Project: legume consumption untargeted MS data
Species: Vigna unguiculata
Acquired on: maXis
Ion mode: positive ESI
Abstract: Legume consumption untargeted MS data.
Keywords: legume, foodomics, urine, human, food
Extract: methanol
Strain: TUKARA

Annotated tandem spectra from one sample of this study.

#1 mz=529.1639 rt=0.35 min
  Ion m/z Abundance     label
  268.105      0.09
  266.090      0.11
  265.087      1.00
  248.060      0.13
  202.055      0.14 C8H12NO3S+
  136.044      0.50 C4H10NO2S+
  130.051      0.18 C5H8NO3+
  120.020      0.05
  119.018      0.98 C4H7O2S+
   84.046      0.06 C4H6NO+
-> The ion is C18H33N4O10S2+. (p = 0.99)

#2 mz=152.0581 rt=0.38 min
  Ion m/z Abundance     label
  152.058      0.15 precursor
  150.079      0.08
  136.019      0.08
  135.031      1.00 C5H3N4O+ loss of NH3
  134.048      0.03
  128.048      0.07
  110.036      0.31 C4H4N3O+ loss of CH2N2
   91.057      0.03
   80.025      0.08 C3H2N3+ loss of C2H4N2O
-> The ion is C5H6N5O+. (p = 1.00)

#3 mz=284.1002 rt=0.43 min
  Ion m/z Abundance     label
  154.044      0.08
  153.044      0.17 C5H5N4O2+ loss of C5H9NO3
  152.058      1.00 C5H6N5O+ loss of C5H8O4
  136.063      0.05
  136.015      0.09
  135.031      0.12
  123.081      0.05
  115.077      0.07 C6H11O2+ loss of C4H3N5O3
  110.035      0.07 C4H4N3O+ loss of C6H10N2O4
  109.104      0.05
-> Likely formula C10H13N5O5 ([M+H]+, ion C10H14N5O5+). (p = 0.97).
Structure candidates for C10H13N5O5 [M+H]+, most likely first: Guanosine, Nc1nc2c(ncn2C2OC(CO)C(O)C2O)c(=O)[nH]1 (0.42) | none of these (0.58)

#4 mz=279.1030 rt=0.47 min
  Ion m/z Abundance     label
  168.068      0.42 C8H10NO3+ loss of C2H9NO2S
  150.059      0.17 C5H12NO2S+ loss of C5H7NO3
  136.063      0.19
  133.033      1.00 C5H9O2S+ loss of C5H10N2O3
  130.048      0.09
  122.061      0.11 C7H8NO+ loss of C3H11NO4S
  104.055      0.59 C4H10NS+ loss of C6H9NO5
  102.056      0.19 C4H8NO2+ loss of C6H11NO3S
   87.028      0.09 C4H7S+ loss of C6H12N2O5
   84.046      0.76 C4H6NO+ loss of C6H13NO4S
-> [M+H]+ of C10H18N2O5S. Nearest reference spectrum gamma-Glutamylmethionine, C(N)(CCC(=O)NC(CCSC)C(=O)O)C(=O)O; the fit is partial, so an isomer is as likely. Belongs to Organic acids and derivatives > Carboxylic acids and derivatives.

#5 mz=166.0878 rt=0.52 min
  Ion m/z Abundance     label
  121.086      0.12
  120.082      1.00 C8H10N+ phenylalanine immonium
  119.074      0.03
  105.046      0.04
  104.059      0.09
  103.056      0.99 C8H7+ loss of CH5NO2
   93.071      0.08 C7H9+ loss of C2H3NO2
   91.056      0.10 C7H7+ benzyl/tropylium
   79.056      0.06 C6H7+ loss of C3H5NO2
   77.040      0.09
-> Phenylalanine, C9H11NO2, [M+H]+, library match (level 2). SMILES NC(Cc1ccccc1)C(=O)O

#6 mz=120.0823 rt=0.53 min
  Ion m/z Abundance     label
  120.081      0.13 precursor
  118.064      0.07
  105.044      0.13
  104.059      0.24
  103.056      1.00 C8H7+ loss of NH3
  102.048      0.14
   93.071      0.06 C7H9+ loss of HCN
   92.058      0.06
   91.055      0.37 C7H7+ loss of CH3N
   77.041      0.56 C6H5+ loss of C2H5N
-> The ion is C8H10N+. May be an in-source fragment. (p = 1.00)

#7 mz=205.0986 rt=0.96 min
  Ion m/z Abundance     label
  159.093      0.15 C10H11N2+ tryptophan immonium
  146.062      0.73 C9H8NO+ loss of C2H5NO
  144.082      0.32 C10H10N+ loss of CH3NO2
  143.074      0.43
  142.067      0.25 C10H8N+ loss of CH5NO2
  132.082      0.24 C9H10N+ loss of C2H3NO2
  130.067      0.17 C9H8N+ indolylmethyl (quinolinium)
  118.067      1.00 C8H8N+ loss of C3H5NO2
  117.060      0.16
  115.056      0.21 C9H7+ loss of C2H6N2O2
-> C11H12N2O2, seen as [M+H]+. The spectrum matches Tryptophan, c1cccc2[nH]cc(CC(N)C(=O)O)c12 (MSI level 2). No standard was run, so an isomer is possible. Belongs to Organoheterocyclic compounds / Indoles and derivatives.

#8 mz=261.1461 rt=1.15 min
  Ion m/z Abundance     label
  244.120      0.12
  198.114      0.33 C10H16NO3+ loss of CH5NO2
  169.087      0.16
  152.107      0.10 C9H14NO+ loss of C2H7NO4
  142.051      0.28 C6H8NO3+ loss of C5H13NO2
  132.104      0.17 C6H14NO2+ loss of C5H7NO3
  130.051      0.13 C5H8NO3+ loss of C6H13NO2
  114.056      0.07
   86.098      0.66 C5H12N+ loss of C6H9NO5
   84.046      1.00 C4H6NO+ loss of C7H15NO4
-> [M+H]+ of C11H20N2O5. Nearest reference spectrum gamma-Glutamylleucine, CC(C)CC(NC(=O)CCC(N)C(=O)O)C(=O)O; the fit is partial, so an isomer is as likely.

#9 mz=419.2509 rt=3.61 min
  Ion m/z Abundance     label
  253.102      0.09
  233.029      0.17
  219.134      0.22 C9H19N2O4+
  191.072      1.00 C11H11O3+
  174.132      0.09
  173.130      0.95 C8H17N2O2+
  148.051      0.06 C7H6N3O+
  132.104      0.27 C6H14NO2+
  128.107      0.12
   86.098      0.19 C5H12N+
-> Likely formula C18H34N4O7 ([M+H]+, ion C18H35N4O7+). Class: Polypeptides. (p = 0.90).
Structure candidates for C18H34N4O7 [M+H]+, most likely first: CC(C)CC(NC(=O)C(CO)NC(=O)C(CC(C)C)NC(=O)C(N)CO)C(=O)O (in silico) (0.04) | CCC(C)C(NC(=O)C(N)CO)C(=O)NC(CO)C(=O)NC(CC(C)C)C(=O)O (in silico) (0.03) | CCC(C)C(NC(=O)C(CO)NC(=O)C(NC(=O)C(N)CO)C(C)CC)C(=O)O (in silico) (0.03) | none of these (0.90)

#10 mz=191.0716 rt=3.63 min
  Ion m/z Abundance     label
  163.076      0.70 C10H11O2+ loss of CO
  148.054      0.94
  147.045      0.47 C9H7O2+ loss of C2H4O
  133.030      0.79 C8H5O2+ loss of C3H6O
  132.058      1.00
  119.050      0.71 C8H7O+ loss of C3H4O2
  118.043      0.41
  105.035      0.38 C7H5O+ loss of C4H6O2
  102.048      0.33
   91.056      0.36 C7H7+ loss of C4H4O3
-> The ion is C11H11O3+. (p = 1.00)

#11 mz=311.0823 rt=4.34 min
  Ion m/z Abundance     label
  311.083      0.15 precursor
  245.105      0.11 C12H13N4O2+ loss of H2O2S
  218.024      0.09
  173.060      0.08
  156.078      1.00 C6H10N3O2+ loss of C6H5NO2S
  156.013      0.36 C6H6NO2S+ loss of C6H9N3O2
  155.070      0.07
  154.063      0.09 C6H8N3O2+ loss of C6H7NO2S
  108.046      0.38 C6H6NO+
   92.051      0.18  C6H6N+
-> The ion is C12H15N4O4S+. Class: Benzene and substituted derivatives. (p = 1.00)

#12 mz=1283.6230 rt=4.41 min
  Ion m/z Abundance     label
  599.395      0.19
  441.373      0.37 C30H49O2+
  424.366      0.36
  423.364      1.00 C30H47O+
  405.353      0.25 C30H45+
  339.094      0.14
  325.115      0.34
  321.083      0.19
  163.062      0.82 C6H11O5+
  145.051      0.38 C6H9O4+
-> The ion is C60H99O29+. Class: Prenol lipids. (p = 0.99)

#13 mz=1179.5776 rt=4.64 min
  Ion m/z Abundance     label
  457.372      0.20 C30H49O3+
  440.363      0.31
  439.357      0.90 C30H47O2+
  422.352      0.36
  421.347      0.68 C30H45O+
  205.073      1.00 C8H13O6+
  187.061      0.17 C8H11O5+
  163.062      0.37 C6H11O5+
  145.052      0.18 C6H9O4+
  141.019      0.17 C6H5O4+
-> Likely formula C56H90O26 ([M+H]+, ion C56H91O26+). (p = 0.94)

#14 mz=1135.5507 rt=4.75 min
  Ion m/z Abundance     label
  441.373      0.21 C30H49O2+
  424.367      0.31
  423.363      1.00 C30H47O+
  405.352      0.21 C30H45+
  353.072      0.28
  335.062      0.15
  317.052      0.18 C12H13O10+
  177.041      0.44 C6H9O6+
  159.030      0.54 C6H7O5+
  141.020      0.52 C6H5O4+
-> Likely formula C54H86O25 ([M+H]+, ion C54H87O25+). Class: Prenol lipids. (p = 0.98)

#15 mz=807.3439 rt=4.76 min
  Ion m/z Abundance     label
  776.319      0.29 C40H46N3O13+ loss of CH5N
  775.319      0.44
  652.249      0.35 C34H38NO12+ loss of C7H13N3O
  614.267      0.42
  613.265      1.00
  490.197      0.59
  460.188      0.25
  448.189      0.25
  337.117      0.28
  325.122      0.25
-> Likely formula C41H50N4O13 ([M+H]+, ion C41H51N4O13+). (p = 0.92).
Structure candidates for C41H50N4O13 [M+H]+, most likely first: C=CC1=C(C)C(Cc2[nH]c(C3c4[nH]c(Cc5[nH]c(C=O)c(C)c5CCOC5OC(CO)C(O)C(O)C5O)c(C)c4C(=O)C3C(=O)OC)c(CCC(=O)O)c2C)NC1=O (0.50) | none of these (0.50)

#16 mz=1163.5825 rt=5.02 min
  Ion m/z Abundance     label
  599.394      0.13
  441.375      0.19 C30H49O2+
  424.369      0.38
  423.363      1.00 C30H47O+
  405.353      0.26 C30H45+
  217.196      0.11 C16H25+
  205.072      0.71 C8H13O6+
  203.181      0.10 C15H23+
  187.062      0.10 C8H11O5+
  163.061      0.25 C6H11O5+
-> The ion is C56H91O25+. (p = 1.00)

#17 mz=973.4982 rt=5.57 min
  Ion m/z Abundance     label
  441.372      0.31 C30H49O2+
  424.365      0.16
  423.362      0.62 C30H47O+
  353.073      0.38
  335.062      0.25
  317.051      0.24
  177.041      0.89 C6H9O6+
  163.061      0.18 C6H11O5+
  159.031      1.00 C6H7O5+
  141.020      0.94 C6H5O4+
-> Likely formula C48H76O20 ([M+H]+, ion C48H77O20+). (p = 0.98)

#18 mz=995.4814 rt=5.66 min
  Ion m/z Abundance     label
  995.481      1.00
  659.403      0.03
  658.402      0.13
  657.397      0.35
  654.893      0.03
  538.110      0.02
  537.106      0.10
  506.731      0.02
  481.367      0.08 C30H50NaO3+
  361.077      0.03
-> Likely formula C48H76O20 ([M+Na]+, ion C48H76NaO20+). This ion alone may not settle the call. (p = 0.92)

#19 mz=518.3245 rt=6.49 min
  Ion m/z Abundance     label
  518.324      0.14 precursor
  500.313      0.04
  335.259      0.02
  258.111      0.02
  185.078      0.07
  184.075      1.00 C5H15NO4P+
  125.001      0.07 C2H6O4P+
  104.108      0.24 C5H14NO+
   86.098      0.05 C5H12N+
-> [M+H]+ of LPC 18:3, C26H48NO7P (rule-based lipid annotation).

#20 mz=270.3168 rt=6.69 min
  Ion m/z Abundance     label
  270.317      1.00 precursor
  187.227      0.04
  186.224      0.29 C12H28N+ loss of C6H12
  184.208      0.04 C12H26N+ loss of C6H14
  139.078      0.03
  123.081      0.04
  109.104      0.03
  109.068      0.03
  102.129      0.04 C6H16N+ loss of C12H24
   85.103      0.02 C6H13+ loss of C12H27N
-> The ion is C18H40N+. Class: Organonitrogen compounds. (p = 0.98)

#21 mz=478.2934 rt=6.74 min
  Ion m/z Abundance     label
  338.279      0.28
  337.275      1.00 C21H37O3+ loss of C2H8NO4P
  306.284      0.09 C20H36NO+ loss of C3H9O6P
  181.086      0.13
  123.081      0.18
  123.042      0.18
  121.101      0.09  C9H13+
  111.082      0.09 C7H11O+
   97.066      0.09  C6H9O+
   95.087      0.09  C7H11+
-> lysophosphatidylethanolamine; LPE 18:2; C23H44NO7P; [M+H]+.

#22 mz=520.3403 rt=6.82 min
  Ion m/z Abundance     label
  520.340      0.13 precursor
  502.330      0.04 C26H49NO6P+ loss of H2O
  337.275      0.03
  258.112      0.02
  185.078      0.07
  184.075      1.00 C5H15NO4P+
  125.001      0.07 C2H6O4P+
  104.108      0.24 C5H14NO+
   86.098      0.05 C5H12N+
-> Lipid: LPC 18:2 (C26H50NO7P, [M+H]+). Double-bond position and branching are not determined.

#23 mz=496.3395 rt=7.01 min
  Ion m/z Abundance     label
  496.341      0.14 precursor
  478.331      0.05 C24H49NO6P+ loss of H2O
  313.274      0.04 C19H37O3+ loss of C5H14NO4P
  209.080      0.05
  185.080      0.06
  184.074      1.00 C5H15NO4P+
  125.001      0.08 C2H6O4P+
  123.042      0.07
  104.108      0.26 C5H14NO+
   86.098      0.06 C5H12N+
-> [M+H]+ of LPC 16:0, C24H50NO7P (rule-based lipid annotation). The spectrum gives chain length, not branching or attachment site.

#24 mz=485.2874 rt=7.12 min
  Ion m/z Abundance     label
  315.280      0.03
  314.278      0.22
  313.275      1.00 C19H37O3+ loss of C3H9O6P
  239.238      0.05 C16H31O+
  209.079      0.03
  173.022      0.05 C3H10O6P+
  155.012      0.11 C3H8O5P+
   98.986      0.07
   95.087      0.03
   85.102      0.03
-> Lipid LPG 16:0 (C22H45O9P, [M+H]+), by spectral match. The spectrum gives chain length, not branching or attachment site.

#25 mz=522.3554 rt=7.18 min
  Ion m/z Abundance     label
  522.358      0.15 precursor
  504.343      0.04
  209.078      0.04
  185.077      0.07
  184.075      1.00 C5H15NO4P+
  125.000      0.06 C2H6O4P+
  123.081      0.04
  123.043      0.06
  104.109      0.26 C5H14NO+
   86.098      0.04 C5H12N+
-> Level 3: LPC 18:1 | C26H52NO7P | [M+H]+.

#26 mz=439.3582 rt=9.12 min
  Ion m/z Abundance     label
  209.079      0.25
  205.196      0.21 C15H25+
  203.181      1.00 C15H23+
  191.180      0.42 C14H23+
  189.164      0.35 C14H21+
  163.149      0.20 C12H19+
  135.119      0.19 C10H15+
  123.042      0.20
  121.102      0.20  C9H13+
  109.103      0.32  C8H13+
-> The ion is C30H47O2+. Class: Prenol lipids. (p = 1.00)

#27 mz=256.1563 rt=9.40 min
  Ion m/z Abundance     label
  179.108      0.20 C11H15O2+ loss of C2H7NO2
  139.076      0.30 C8H11O2+ loss of C5H11NO2
  137.098      1.00 C9H13O+ loss of C4H9NO3
  123.081      0.26
  122.074      0.23
  119.087      0.22 C9H11+ loss of C4H11NO4
  111.082      0.14 C7H11O+ loss of C6H11NO3
  111.045      0.14 C6H7O2+ loss of C7H15NO2
  109.102      0.29 C8H13+ loss of C5H9NO4
   95.086      0.21 C7H11+ loss of C6H11NO4
-> The ion is C13H22NO4+. (p = 0.97)

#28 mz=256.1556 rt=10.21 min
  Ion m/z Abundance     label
  179.108      0.13 C11H15O2+ loss of C2H7NO2
  139.112      0.09 C9H15O+ loss of C4H7NO3
  139.077      0.27 C8H11O2+ loss of C5H11NO2
  138.100      0.10
  137.098      1.00 C9H13O+ loss of C4H9NO3
  123.081      0.28
  109.102      0.21 C8H13+ loss of C5H9NO4
   99.045      0.10 C5H7O2+ loss of C8H15NO2
   98.062      0.11 C5H8NO+ loss of C8H14O3
   95.087      0.17 C7H11+ loss of C6H11NO4
-> The ion is C13H22NO4+. (p = 0.97)

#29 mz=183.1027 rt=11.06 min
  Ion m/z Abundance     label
  135.083      0.06 C9H11O+ loss of CH4O2
  125.062      0.10 C7H9O2+ loss of C3H6O
  123.082      1.00
  113.061      0.06 C6H9O2+ loss of C4H6O
  108.058      0.10
  105.073      0.09
   97.065      0.06 C6H9O+ loss of C4H6O2
   95.087      0.12 C7H11+ loss of C3H4O3
   93.068      0.06
   91.056      0.12 C7H7+ loss of C3H8O3
-> The ion is C10H15O3+. (p = 0.99)
